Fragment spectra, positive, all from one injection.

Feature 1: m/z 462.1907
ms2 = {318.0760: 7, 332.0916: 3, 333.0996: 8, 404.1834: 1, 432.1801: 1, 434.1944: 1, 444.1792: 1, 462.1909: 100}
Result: The ion is C27H28NO6+. Confidence 0.94. CE 27.5.

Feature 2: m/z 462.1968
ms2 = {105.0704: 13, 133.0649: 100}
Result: Likely formula C20H28O11 ([M+NH4]+, ion C20H32NO11+). Likely class: Fatty Acyls. Confidence 1.00. CE 27.5.
Chance of each structure for C20H28O11 [M+NH4]+: 13% Oc1ccc(C=CCOC2OC(COC3OCC(O)C(O)C3O)C(O)C(O)C2O)cc1 | 3% OCC1(O)COC(OCC2OC(OCC=Cc3ccc(O)cc3)C(O)C(O)C2O)C1O (in silico) | 84% not listed

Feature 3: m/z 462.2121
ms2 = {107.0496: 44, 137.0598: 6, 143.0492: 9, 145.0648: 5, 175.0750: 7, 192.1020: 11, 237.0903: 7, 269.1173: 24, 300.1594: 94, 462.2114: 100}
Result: The ion is C24H32NO8+. Confidence 1.00. CE 27.5.

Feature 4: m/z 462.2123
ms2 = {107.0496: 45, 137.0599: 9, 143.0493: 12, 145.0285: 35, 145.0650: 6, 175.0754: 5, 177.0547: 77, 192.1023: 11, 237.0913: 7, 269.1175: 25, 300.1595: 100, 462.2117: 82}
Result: Likely formula C24H31NO8 ([M+H]+, ion C24H32NO8+). Confidence 0.94. CE 27.5.

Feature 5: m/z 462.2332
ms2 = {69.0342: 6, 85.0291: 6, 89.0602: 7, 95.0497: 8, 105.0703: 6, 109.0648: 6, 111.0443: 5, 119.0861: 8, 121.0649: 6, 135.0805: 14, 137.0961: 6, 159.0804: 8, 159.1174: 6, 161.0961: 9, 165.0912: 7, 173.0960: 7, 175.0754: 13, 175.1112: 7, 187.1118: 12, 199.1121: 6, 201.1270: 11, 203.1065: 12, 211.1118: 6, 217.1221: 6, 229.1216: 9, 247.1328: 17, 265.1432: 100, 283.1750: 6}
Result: Likely formula C21H32O10 ([M+NH4]+, ion C21H36NO10+). Likely class: Prenol lipids. Confidence 0.96. CE 27.5.
Chance of each structure for C21H32O10 [M+NH4]+: 27% dihydrophaseic acid 4-O-glucoside, CC(C=CC1(O)C2(C)COC1(C)CC(OC1OC(CO)C(O)C(O)C1O)C2)=CC(=O)O | 5% CC1C2(OC3OC(CO)C(O)C(O)C3O)CC34CC(=O)OC3(CC(O)C4C)C1(C)CO2 | 68% not listed

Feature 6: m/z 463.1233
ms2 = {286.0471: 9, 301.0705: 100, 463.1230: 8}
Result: The ion is C22H23O11+. Confidence 0.99. CE 27.5.

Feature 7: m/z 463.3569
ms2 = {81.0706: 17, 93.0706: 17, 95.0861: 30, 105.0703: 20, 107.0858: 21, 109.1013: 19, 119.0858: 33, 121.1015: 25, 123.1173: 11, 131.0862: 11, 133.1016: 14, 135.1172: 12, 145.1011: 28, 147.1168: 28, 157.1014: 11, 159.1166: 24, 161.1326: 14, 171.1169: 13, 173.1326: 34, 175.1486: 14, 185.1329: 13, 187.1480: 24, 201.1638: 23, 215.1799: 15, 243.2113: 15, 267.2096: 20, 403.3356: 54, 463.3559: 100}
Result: The ion is C32H47O2+. Confidence 1.00. CE 27.5.

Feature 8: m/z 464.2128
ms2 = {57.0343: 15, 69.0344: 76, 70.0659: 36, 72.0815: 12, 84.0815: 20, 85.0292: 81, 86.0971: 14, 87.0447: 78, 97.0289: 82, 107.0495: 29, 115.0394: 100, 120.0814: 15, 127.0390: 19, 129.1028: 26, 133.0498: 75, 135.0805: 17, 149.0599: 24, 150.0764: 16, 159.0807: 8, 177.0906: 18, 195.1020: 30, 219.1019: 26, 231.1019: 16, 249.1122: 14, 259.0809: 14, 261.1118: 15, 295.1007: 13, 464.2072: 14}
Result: The ion is C20H34NO11+. Confidence 1.00. CE 27.5.

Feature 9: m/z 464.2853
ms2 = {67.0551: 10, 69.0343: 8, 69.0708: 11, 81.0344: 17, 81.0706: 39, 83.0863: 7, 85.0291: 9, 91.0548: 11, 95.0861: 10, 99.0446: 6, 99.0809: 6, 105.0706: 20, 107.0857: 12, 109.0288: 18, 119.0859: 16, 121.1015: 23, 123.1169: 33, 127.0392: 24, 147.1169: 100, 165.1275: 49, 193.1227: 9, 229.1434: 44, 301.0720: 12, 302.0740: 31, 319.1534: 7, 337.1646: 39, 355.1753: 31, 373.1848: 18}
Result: Likely formula C22H38O9 ([M+NH4]+, ion C22H42NO9+). Confidence 0.98. CE 27.5.

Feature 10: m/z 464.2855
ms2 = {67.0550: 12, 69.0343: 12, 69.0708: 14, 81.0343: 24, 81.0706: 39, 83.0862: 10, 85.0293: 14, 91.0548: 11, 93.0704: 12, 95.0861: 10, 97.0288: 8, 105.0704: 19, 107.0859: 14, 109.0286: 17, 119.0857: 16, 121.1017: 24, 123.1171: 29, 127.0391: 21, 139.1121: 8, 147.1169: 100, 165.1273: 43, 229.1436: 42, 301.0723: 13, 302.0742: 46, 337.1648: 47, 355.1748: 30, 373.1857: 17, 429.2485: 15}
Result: Likely formula C22H38O9 ([M+NH4]+, ion C22H42NO9+). Confidence 0.98. CE 27.5.

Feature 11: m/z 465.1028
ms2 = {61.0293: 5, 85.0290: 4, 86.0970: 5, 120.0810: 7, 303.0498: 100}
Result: [M+H]+ of Hyperoside (C21H20O12); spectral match. O=c1c(OC2OC(CO)C(O)C(O)C2O)c(-c2ccc(O)c(O)c2)oc2cc(O)cc(O)c12 A positional isomer or stereoisomer could give the same spectrum. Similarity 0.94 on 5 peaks. CE 27.5.

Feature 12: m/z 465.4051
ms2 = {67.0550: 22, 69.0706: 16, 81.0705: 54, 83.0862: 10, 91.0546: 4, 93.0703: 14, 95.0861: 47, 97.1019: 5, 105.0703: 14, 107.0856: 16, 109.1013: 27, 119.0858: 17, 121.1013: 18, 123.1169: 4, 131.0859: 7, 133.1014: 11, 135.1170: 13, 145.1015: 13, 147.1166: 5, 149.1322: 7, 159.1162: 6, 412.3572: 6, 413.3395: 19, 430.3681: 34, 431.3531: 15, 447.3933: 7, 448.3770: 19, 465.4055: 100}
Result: The ion is C28H53N2O3+. Confidence 0.94. CE 27.5.

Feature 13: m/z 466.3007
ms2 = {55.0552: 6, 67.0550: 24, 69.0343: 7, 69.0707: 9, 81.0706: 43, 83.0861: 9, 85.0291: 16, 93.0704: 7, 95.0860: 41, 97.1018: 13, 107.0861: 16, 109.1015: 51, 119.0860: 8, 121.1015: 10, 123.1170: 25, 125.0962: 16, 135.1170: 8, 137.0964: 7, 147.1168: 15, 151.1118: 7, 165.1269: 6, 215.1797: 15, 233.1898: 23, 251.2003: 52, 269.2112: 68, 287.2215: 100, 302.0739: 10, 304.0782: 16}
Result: Likely formula C22H40O9 ([M+NH4]+, ion C22H44NO9+). Confidence 0.96. CE 27.5.

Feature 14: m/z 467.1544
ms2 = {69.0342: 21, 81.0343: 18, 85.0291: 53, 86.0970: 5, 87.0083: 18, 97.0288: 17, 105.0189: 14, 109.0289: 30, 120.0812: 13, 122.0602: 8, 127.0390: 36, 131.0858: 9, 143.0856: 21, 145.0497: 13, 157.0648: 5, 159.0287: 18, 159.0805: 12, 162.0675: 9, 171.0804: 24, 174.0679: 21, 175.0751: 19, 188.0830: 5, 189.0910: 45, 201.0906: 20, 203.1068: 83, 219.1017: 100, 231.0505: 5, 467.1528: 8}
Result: Formula C22H26O11 ([M+H]+), rings plus double bonds: 10. No structure assigned. CE 27.5.

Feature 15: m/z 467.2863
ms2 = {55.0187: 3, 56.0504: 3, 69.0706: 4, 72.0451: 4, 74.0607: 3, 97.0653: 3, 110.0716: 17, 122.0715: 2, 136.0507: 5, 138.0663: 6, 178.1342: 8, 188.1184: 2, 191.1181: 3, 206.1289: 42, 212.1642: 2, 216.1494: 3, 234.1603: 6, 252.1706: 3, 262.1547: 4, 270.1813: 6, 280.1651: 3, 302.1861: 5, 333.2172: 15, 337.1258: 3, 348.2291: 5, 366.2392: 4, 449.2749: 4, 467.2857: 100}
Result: Likely formula C23H38N4O6 ([M+H]+, ion C23H39N4O6+). Confidence 0.82. CE 27.5.

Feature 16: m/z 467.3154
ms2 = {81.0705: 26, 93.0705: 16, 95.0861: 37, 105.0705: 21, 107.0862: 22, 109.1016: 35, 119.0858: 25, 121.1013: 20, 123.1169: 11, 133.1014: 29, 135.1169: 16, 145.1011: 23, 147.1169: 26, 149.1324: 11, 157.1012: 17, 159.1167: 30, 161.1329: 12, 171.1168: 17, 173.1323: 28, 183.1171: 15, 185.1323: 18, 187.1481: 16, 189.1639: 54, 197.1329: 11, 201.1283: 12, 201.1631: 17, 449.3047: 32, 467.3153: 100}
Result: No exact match. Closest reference: Asiatic Acid, CC1CCC2(C(=O)O)CCC3(C)C(=CCC4C5(C)CC(O)C(O)C(C)(CO)C5CCC43C)C2C1C ([M+H-H2O]+ 471.3469), shifted by -4.0313 (-H4). Ion formula C30H43O4+. The link is tentative. CE 27.5.

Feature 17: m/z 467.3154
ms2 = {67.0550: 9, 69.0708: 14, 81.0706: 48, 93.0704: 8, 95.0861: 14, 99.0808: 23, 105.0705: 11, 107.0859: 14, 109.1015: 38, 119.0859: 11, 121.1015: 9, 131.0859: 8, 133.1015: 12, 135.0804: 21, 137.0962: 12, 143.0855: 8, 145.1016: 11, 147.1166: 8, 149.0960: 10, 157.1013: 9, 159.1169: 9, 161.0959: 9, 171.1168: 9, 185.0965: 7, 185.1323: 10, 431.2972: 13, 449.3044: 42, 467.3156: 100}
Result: The ion is C30H43O4+. Confidence 0.98. CE 27.5.

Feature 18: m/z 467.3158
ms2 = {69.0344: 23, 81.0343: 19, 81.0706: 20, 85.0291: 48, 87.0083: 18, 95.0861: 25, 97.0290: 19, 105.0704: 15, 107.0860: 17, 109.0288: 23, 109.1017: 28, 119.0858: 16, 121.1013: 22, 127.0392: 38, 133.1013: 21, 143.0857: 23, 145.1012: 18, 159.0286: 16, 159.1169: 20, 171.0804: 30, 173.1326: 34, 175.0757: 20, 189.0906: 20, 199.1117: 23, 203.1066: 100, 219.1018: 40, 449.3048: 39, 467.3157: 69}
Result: The ion is best explained as C30H43O4+. CE 27.5.

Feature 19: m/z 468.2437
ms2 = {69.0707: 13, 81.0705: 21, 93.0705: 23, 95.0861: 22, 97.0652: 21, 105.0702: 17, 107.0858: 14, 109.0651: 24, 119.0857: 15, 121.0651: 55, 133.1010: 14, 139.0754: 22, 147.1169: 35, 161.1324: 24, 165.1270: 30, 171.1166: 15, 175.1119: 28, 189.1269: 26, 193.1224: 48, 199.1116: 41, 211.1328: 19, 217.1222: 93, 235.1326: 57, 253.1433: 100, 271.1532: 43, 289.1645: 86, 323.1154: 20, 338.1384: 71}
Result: Likely formula C20H34O11 ([M+NH4]+, ion C20H38NO11+). Confidence 0.98. CE 27.5.

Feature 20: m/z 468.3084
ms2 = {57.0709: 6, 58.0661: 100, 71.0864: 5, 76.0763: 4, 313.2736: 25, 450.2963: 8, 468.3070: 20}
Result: The ion is C22H47NO7P+. Confidence 0.97. CE 27.5.

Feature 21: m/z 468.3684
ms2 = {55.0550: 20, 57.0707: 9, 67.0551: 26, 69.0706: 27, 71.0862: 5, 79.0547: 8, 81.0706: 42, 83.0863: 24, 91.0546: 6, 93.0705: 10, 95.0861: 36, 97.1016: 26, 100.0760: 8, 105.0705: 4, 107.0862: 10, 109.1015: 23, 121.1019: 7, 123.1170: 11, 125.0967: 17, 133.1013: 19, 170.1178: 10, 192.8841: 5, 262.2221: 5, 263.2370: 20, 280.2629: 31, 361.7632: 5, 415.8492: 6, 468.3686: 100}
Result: The ion is C27H50NO5+. Confidence 1.00. CE 27.5.

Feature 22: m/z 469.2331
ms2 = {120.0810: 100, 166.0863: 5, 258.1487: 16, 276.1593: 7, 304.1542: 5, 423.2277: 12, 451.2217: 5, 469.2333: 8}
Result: Likely formula C26H32N2O6 ([M+H]+, ion C26H33N2O6+). Confidence 1.00. CE 27.5.
Chance of each structure for C26H32N2O6 [M+H]+: 20% O=C(CCCCCCC(=O)NC(Cc1ccccc1)C(=O)O)NC(Cc1ccccc1)C(=O)O (in silico) | 3% O=C(O)CCCCCCC(=O)NC(Cc1ccccc1)C(=O)NC(Cc1ccccc1)C(=O)O (in silico) | 77% not listed

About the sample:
Species named by the depositors: Astragalus membranaceus
Mass spectrometer: Q Exactive
Dataset: Reference metabolome of Astragalus membranaceus, several tissues, redundant spectra removed
